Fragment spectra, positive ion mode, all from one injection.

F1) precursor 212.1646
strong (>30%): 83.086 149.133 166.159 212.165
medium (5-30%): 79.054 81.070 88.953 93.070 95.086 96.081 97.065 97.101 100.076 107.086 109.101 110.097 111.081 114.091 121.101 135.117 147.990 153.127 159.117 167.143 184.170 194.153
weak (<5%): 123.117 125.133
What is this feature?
Ion formula C12H22NO2+; adduct and structure open. Estimated probability 1.00. Eluted at 8.3 min.
Peak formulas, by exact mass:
- 79.054 C6H7+
- 81.070 C6H9+
- 83.086 C6H11+
- 93.070 C7H9+
- 95.086 C7H11+
- 96.081 C6H10N+
- 97.065 C6H9O+
- 97.101 C7H13+
- 100.076 C5H10NO+
- 107.086 C8H11+
- 109.101 C8H13+
- 110.097 C7H12N+
- 111.081 C7H11O+
- 114.091 C6H12NO+ loss of C6H10O
- 121.101 C9H13+ loss of C3H9NO2
- 123.117 C9H15+ loss of C3H7NO2
- 125.133 C9H17+ loss of C3H5NO2
- 135.117 C10H15+ loss of C2H7NO2
- 149.133 C11H17+ loss of CH5NO2
- 153.127 C10H17O+ loss of C2H5NO
- 159.117 C12H15+ loss of 2 H2O + NH3
- 166.159 C11H20N+ loss of CH2O2
- 167.143 C11H19O+ loss of CH3NO
- 184.170 C11H22NO+ loss of CO
- 212.165 precursor

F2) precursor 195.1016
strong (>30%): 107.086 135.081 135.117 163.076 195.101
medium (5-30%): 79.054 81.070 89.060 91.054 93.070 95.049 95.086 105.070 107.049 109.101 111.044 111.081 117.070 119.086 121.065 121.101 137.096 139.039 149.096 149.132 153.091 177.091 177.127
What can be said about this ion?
Ion formula C11H15O3+; adduct and structure open. Estimated probability 1.00. Eluted at 8.3 min.
Peak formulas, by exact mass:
- 79.054 C6H7+
- 81.070 C6H9+
- 91.054 C7H7+
- 93.070 C7H9+
- 95.049 C6H7O+
- 95.086 C7H11+
- 105.070 C8H9+ loss of C3H6O3
- 107.049 C7H7O+ loss of C4H8O2
- 107.086 C8H11+ loss of C3H4O3
- 109.101 C8H13+ loss of C3H2O3
- 111.044 C6H7O2+ loss of C5H8O
- 111.081 C7H11O+ loss of C4H4O2
- 117.070 C9H9+ loss of C2H6O3
- 119.086 C9H11+ loss of C2H4O3
- 121.065 C8H9O+ loss of C3H6O2
- 121.101 C9H13+ loss of C2H2O3
- 135.081 C9H11O+ loss of C2H4O2
- 137.096 C9H13O+ loss of C2H2O2
- 139.039 C7H7O3+ loss of C4H8
- 149.096 C10H13O+ loss of CH2O2
- 153.091 C9H13O2+ loss of C2H2O
- 163.076 C10H11O2+ loss of CH4O
- 177.091 C11H13O2+ loss of H2O
- 195.101 precursor

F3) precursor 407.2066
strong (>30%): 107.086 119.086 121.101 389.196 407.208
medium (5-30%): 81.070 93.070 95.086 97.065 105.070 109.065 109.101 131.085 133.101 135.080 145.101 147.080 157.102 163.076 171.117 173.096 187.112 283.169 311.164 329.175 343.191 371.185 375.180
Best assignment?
Ion C22H31O7+, likely [M+H]+ of C22H30O7; structure open. Class: Prenol lipids. Estimated probability 0.89. Eluted at 8.3 min.
Peak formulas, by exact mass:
- 81.070 C6H9+
- 93.070 C7H9+
- 95.086 C7H11+
- 97.065 C6H9O+
- 105.070 C8H9+
- 107.086 C8H11+
- 109.065 C7H9O+
- 109.101 C8H13+
- 119.086 C9H11+
- 121.101 C9H13+
- 131.085 C10H11+
- 133.101 C10H13+
- 135.080 C9H11O+
- 145.101 C11H13+
- 147.080 C10H11O+
- 157.102 C12H13+
- 163.076 C10H11O2+
- 171.117 C13H15+
- 173.096 C12H13O+
- 187.112 C13H15O+
- 283.169 C19H23O2+
- 311.164 C20H23O3+ loss of C2H8O4
- 329.175 C20H25O4+ loss of C2H6O3
- 343.191 C21H27O4+ loss of CH2O2 + H2O
- 371.185 C22H27O5+ loss of 2 H2O
- 375.180 C21H27O6+ loss of CH4O
- 389.196 C22H29O6+ loss of H2O
- 407.208 precursor

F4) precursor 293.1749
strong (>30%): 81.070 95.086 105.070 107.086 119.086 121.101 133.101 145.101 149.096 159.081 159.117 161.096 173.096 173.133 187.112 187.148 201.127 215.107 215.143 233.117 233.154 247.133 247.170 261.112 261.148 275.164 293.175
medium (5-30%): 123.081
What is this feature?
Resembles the [M+H]+ spectrum of parthenolide (C=C1C(=O)OC2C1CCC(C)=CCCC1(C)OC21, m/z 249.1485); the precursor differs by +C2H4O. Formula C17H24O4, [M+H]+. The scaffold is a hypothesis. Eluted at 8.4 min.
Peak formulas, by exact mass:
- 81.070 C6H9+
- 95.086 C7H11+
- 105.070 C8H9+
- 107.086 C8H11+
- 119.086 C9H11+
- 121.101 C9H13+
- 123.081 C8H11O+
- 133.101 C10H13+
- 145.101 C11H13+
- 149.096 C10H13O+
- 159.117 C12H15+
- 161.096 C11H13O+
- 173.096 C12H13O+
- 187.112 C13H15O+
- 187.148 C14H19+
- 201.127 C14H17O+ loss of C3H8O3
- 215.107 C14H15O2+ loss of C3H10O2
- 215.143 C15H19O+ loss of C2H6O3
- 233.117 C14H17O3+ loss of C3H8O
- 233.154 C15H21O2+ loss of C2H4O2
- 247.133 C15H19O3+ loss of C2H6O
- 247.170 C16H23O2+ loss of CH2O2
- 275.164 C17H23O3+ loss of H2O
- 293.175 precursor

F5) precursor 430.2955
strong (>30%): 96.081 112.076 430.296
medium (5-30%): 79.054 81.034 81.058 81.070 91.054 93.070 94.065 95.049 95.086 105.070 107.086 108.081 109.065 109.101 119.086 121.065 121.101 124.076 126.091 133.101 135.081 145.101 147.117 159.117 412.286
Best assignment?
Ion formula C26H40NO4+; adduct and structure open. Estimated probability 1.00. Eluted at 8.4 min.
Peak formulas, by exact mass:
- 79.054 C6H7+
- 81.034 C5H5O+
- 81.070 C6H9+
- 91.054 C7H7+
- 93.070 C7H9+
- 94.065 C6H8N+
- 95.049 C6H7O+
- 95.086 C7H11+
- 96.081 C6H10N+
- 105.070 C8H9+
- 107.086 C8H11+
- 108.081 C7H10N+
- 109.065 C7H9O+
- 109.101 C8H13+
- 112.076 C6H10NO+
- 119.086 C9H11+
- 121.065 C8H9O+
- 121.101 C9H13+
- 124.076 C7H10NO+
- 126.091 C7H12NO+
- 133.101 C10H13+
- 135.081 C9H11O+
- 145.101 C11H13+
- 147.117 C11H15+
- 159.117 C12H15+
- 412.286 C26H38NO3+ loss of H2O
- 430.296 precursor

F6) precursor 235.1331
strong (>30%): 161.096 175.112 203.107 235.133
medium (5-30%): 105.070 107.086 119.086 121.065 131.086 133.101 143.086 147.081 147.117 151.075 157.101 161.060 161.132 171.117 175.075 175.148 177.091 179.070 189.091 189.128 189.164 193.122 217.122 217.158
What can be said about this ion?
Ion formula C14H19O3+; adduct and structure open. Estimated probability 1.00. Eluted at 8.4 min.
Peak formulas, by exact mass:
- 105.070 C8H9+
- 107.086 C8H11+
- 119.086 C9H11+
- 121.065 C8H9O+
- 131.086 C10H11+
- 133.101 C10H13+
- 143.086 C11H11+ loss of C3H8O3
- 147.081 C10H11O+ loss of C4H8O2
- 147.117 C11H15+ loss of C3H4O3
- 151.075 C9H11O2+ loss of C5H8O
- 157.101 C12H13+ loss of C2H6O3
- 161.060 C10H9O2+ loss of C4H10O
- 161.096 C11H13O+ loss of C3H6O2
- 161.132 C12H17+ loss of C2H2O3
- 171.117 C13H15+ loss of CH2O2 + H2O
- 175.075 C11H11O2+ loss of C3H8O
- 175.112 C12H15O+ loss of C2H4O2
- 177.091 C11H13O2+ loss of C3H6O
- 179.070 C10H11O3+ loss of C4H8
- 189.091 C12H13O2+ loss of C2H6O
- 189.128 C13H17O+ loss of CH2O2
- 193.122 C12H17O2+ loss of C2H2O
- 203.107 C13H15O2+ loss of CH4O
- 217.122 C14H17O2+ loss of H2O
- 235.133 precursor

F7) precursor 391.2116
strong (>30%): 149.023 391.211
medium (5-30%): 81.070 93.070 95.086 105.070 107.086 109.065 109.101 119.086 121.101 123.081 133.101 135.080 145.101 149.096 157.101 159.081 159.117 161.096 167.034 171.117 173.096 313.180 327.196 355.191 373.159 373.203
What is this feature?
Ion formula C22H31O6+; adduct and structure open. Estimated probability 1.00. Eluted at 8.5 min.
Peak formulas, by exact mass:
- 81.070 C6H9+
- 93.070 C7H9+
- 95.086 C7H11+
- 105.070 C8H9+
- 107.086 C8H11+
- 109.065 C7H9O+
- 109.101 C8H13+
- 119.086 C9H11+
- 121.101 C9H13+
- 123.081 C8H11O+
- 133.101 C10H13+
- 135.080 C9H11O+
- 145.101 C11H13+
- 149.023 C8H5O3+
- 149.096 C10H13O+
- 157.101 C12H13+
- 159.081 C11H11O+
- 159.117 C12H15+
- 161.096 C11H13O+
- 167.034 C8H7O4+
- 171.117 C13H15+
- 173.096 C12H13O+
- 313.180 C20H25O3+ loss of C2H6O3
- 327.196 C21H27O3+ loss of CH2O2 + H2O
- 355.191 C22H27O4+ loss of 2 H2O
- 391.211 precursor

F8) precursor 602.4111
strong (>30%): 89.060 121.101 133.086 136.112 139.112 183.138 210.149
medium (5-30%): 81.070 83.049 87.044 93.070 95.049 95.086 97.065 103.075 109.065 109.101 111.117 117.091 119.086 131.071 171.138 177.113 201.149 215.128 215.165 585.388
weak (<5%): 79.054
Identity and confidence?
Ion formula C28H60NO12+; adduct and structure open. Class: Fatty Acyls. Estimated probability 1.00. Eluted at 8.5 min.
Peak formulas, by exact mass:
- 79.054 C6H7+
- 81.070 C6H9+
- 83.049 C5H7O+
- 87.044 C4H7O2+
- 89.060 C4H9O2+
- 93.070 C7H9+
- 95.049 C6H7O+
- 95.086 C7H11+
- 97.065 C6H9O+
- 103.075 C5H11O2+
- 109.065 C7H9O+
- 109.101 C8H13+
- 111.117 C8H15+
- 117.091 C6H13O2+
- 119.086 C9H11+
- 121.101 C9H13+
- 131.071 C6H11O3+
- 133.086 C6H13O3+
- 139.112 C9H15O+
- 171.138 C10H19O2+
- 177.113 C8H17O4+
- 183.138 C11H19O2+
- 201.149 C11H21O3+
- 210.149 C12H20NO2+
- 215.128 C11H19O4+
- 215.165 C12H23O3+

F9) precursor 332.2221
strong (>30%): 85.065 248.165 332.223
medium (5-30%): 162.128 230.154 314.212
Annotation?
Ion formula C20H30NO3+; adduct and structure open. Estimated probability 1.00. Eluted at 8.5 min.
Peak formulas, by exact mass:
- 85.065 C5H9O+
- 162.128 C11H16N+
- 230.154 C15H20NO+
- 248.165 C15H22NO2+ loss of C5H8O
- 314.212 C20H28NO2+ loss of H2O
- 332.223 precursor

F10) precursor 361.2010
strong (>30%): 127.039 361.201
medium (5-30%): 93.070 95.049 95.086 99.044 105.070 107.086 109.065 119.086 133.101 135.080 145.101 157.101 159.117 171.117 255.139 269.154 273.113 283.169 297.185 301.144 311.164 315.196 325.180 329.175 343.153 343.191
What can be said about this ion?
Ion formula C21H29O5+; adduct and structure open. Estimated probability 1.00. Eluted at 8.5 min.
Peak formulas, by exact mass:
- 93.070 C7H9+
- 95.049 C6H7O+
- 95.086 C7H11+
- 99.044 C5H7O2+
- 105.070 C8H9+
- 107.086 C8H11+
- 109.065 C7H9O+
- 119.086 C9H11+
- 127.039 C6H7O3+
- 133.101 C10H13+
- 135.080 C9H11O+
- 145.101 C11H13+
- 157.101 C12H13+
- 159.117 C12H15+
- 171.117 C13H15+
- 255.139 C17H19O2+
- 269.154 C18H21O2+ loss of C3H8O3
- 273.113 C16H17O4+ loss of C5H12O
- 283.169 C19H23O2+ loss of C2H6O3
- 297.185 C20H25O2+ loss of CH2O2 + H2O
- 301.144 C18H21O4+ loss of C3H8O
- 311.164 C20H23O3+ loss of CH6O2
- 315.196 C20H27O3+ loss of CH2O2
- 325.180 C21H25O3+ loss of 2 H2O
- 329.175 C20H25O4+ loss of CH4O
- 343.191 C21H27O4+ loss of H2O
- 361.201 precursor

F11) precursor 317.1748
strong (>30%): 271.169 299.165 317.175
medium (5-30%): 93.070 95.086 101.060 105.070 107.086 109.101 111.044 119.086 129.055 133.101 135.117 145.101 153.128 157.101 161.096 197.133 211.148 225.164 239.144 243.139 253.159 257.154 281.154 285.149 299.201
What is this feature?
Ion formula C19H25O4+; adduct and structure open. Estimated probability 1.00. Eluted at 8.6 min.
Peak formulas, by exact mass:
- 93.070 C7H9+
- 95.086 C7H11+
- 101.060 C5H9O2+
- 105.070 C8H9+
- 107.086 C8H11+
- 109.101 C8H13+
- 111.044 C6H7O2+
- 119.086 C9H11+
- 129.055 C6H9O3+
- 133.101 C10H13+
- 135.117 C10H15+
- 145.101 C11H13+
- 153.128 C10H17O+
- 157.101 C12H13+
- 161.096 C11H13O+
- 197.133 C15H17+
- 211.148 C16H19+
- 225.164 C17H21+ loss of C2H4O4
- 239.144 C17H19O+ loss of C2H6O3
- 243.139 C16H19O2+ loss of C3H6O2
- 253.159 C18H21O+ loss of CH2O2 + H2O
- 257.154 C17H21O2+ loss of C2H4O2
- 271.169 C18H23O2+ loss of CH2O2
- 281.154 C19H21O2+ loss of 2 H2O
- 285.149 C18H21O3+ loss of CH4O
- 299.165 C19H23O3+ loss of H2O
- 317.175 precursor

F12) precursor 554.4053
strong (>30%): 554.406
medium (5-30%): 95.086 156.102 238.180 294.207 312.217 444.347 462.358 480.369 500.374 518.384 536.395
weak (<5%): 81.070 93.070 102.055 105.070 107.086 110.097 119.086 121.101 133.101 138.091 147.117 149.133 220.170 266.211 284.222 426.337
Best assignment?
Ion C31H56NO7+, likely [M+H]+ of C31H55NO7; structure open. Estimated probability 0.89. Eluted at 8.6 min.
Peak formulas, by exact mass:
- 81.070 C6H9+
- 93.070 C7H9+
- 95.086 C7H11+
- 102.055 C4H8NO2+
- 105.070 C8H9+
- 107.086 C8H11+
- 110.097 C7H12N+
- 119.086 C9H11+
- 121.101 C9H13+
- 133.101 C10H13+
- 138.091 C8H12NO+
- 147.117 C11H15+
- 149.133 C11H17+
- 156.102 C8H14NO2+
- 220.170 C14H22NO+
- 238.180 C14H24NO2+
- 266.211 C16H28NO2+
- 284.222 C16H30NO3+
- 294.207 C17H28NO3+
- 312.217 C17H30NO4+
- 426.337 C28H44NO2+
- 444.347 C28H46NO3+
- 462.358 C28H48NO4+ loss of C3H8O3
- 480.369 C28H50NO5+ loss of C3H6O2
- 500.374 C31H50NO4+ loss of 3 H2O
- 518.384 C31H52NO5+ loss of 2 H2O
- 536.395 C31H54NO6+ loss of H2O
- 554.406 precursor

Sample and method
Source given for the study: environmental samples
Acquired on: Q Exactive
Preparation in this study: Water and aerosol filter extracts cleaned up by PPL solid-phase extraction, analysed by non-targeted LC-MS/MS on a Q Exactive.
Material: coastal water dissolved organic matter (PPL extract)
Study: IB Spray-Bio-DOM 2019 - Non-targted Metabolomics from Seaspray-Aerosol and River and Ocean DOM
